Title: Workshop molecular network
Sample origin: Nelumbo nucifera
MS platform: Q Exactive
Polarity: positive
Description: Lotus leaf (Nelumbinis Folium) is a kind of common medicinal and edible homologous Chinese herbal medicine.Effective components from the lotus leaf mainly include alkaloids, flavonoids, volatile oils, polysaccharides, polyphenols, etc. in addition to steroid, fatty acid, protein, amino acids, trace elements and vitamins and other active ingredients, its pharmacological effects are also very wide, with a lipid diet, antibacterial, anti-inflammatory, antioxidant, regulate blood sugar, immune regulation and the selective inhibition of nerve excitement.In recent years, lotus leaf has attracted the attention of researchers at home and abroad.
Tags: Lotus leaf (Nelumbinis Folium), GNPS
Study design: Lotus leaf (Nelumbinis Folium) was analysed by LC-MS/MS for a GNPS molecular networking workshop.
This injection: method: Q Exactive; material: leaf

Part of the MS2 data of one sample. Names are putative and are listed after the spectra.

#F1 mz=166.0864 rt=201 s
MAJOR, >30%: 120.0808 [C8H10N+]. MODERATE, 5-30%: 84.9601, 101.0086, 104.9635, 119.0190, 121.0842. MINOR, <5%: 80.9483, 120.0198, 121.0164, 131.0491, 132.9581, 133.0344, 137.0293, 166.0858 [C9H12NO2+ (precursor)].
#F2 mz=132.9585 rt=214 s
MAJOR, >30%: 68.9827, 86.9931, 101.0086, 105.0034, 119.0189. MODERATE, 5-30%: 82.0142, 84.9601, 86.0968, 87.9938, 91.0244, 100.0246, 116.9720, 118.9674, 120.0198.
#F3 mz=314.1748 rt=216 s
MAJOR, >30%: 283.1323 [C18H19O3+], 314.1742 [C19H24NO3+ (precursor)]. MODERATE, 5-30%: 58.0658 [C3H8N+], 80.9482, 107.0492 [C7H7O+], 107.9669, 149.0182, 151.0750 [C9H11O2+], 164.9199, 189.0912 [C12H13O2+], 269.1168 [C17H17O3+], 284.1340, 299.1147, 312.1590.
#F4 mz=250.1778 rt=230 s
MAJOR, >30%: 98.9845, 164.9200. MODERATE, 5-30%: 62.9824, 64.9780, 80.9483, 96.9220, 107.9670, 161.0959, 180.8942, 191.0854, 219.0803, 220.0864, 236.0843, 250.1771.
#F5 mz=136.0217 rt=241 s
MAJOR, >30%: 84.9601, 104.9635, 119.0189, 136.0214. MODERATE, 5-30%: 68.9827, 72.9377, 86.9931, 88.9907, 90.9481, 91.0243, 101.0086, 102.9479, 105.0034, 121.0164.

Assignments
F1 (166.0864): Ion formula C9H12NO2+; adduct and structure open.
Possible structures (probability): Cinnamic acid, O=C(O)C=Cc1ccccc1 as [M+NH4]+, p=0.25 | Phenylalanine, NC(Cc1ccccc1)C(=O)O as [M+H]+, p=0.10 | not listed, p=0.65
F2 (132.9585): No confident match or formula.
F3 (314.1748): Ion formula C19H24NO3+; adduct and structure open.
F4 (250.1778): Unknown.
F5 (136.0217): No confident match or formula.
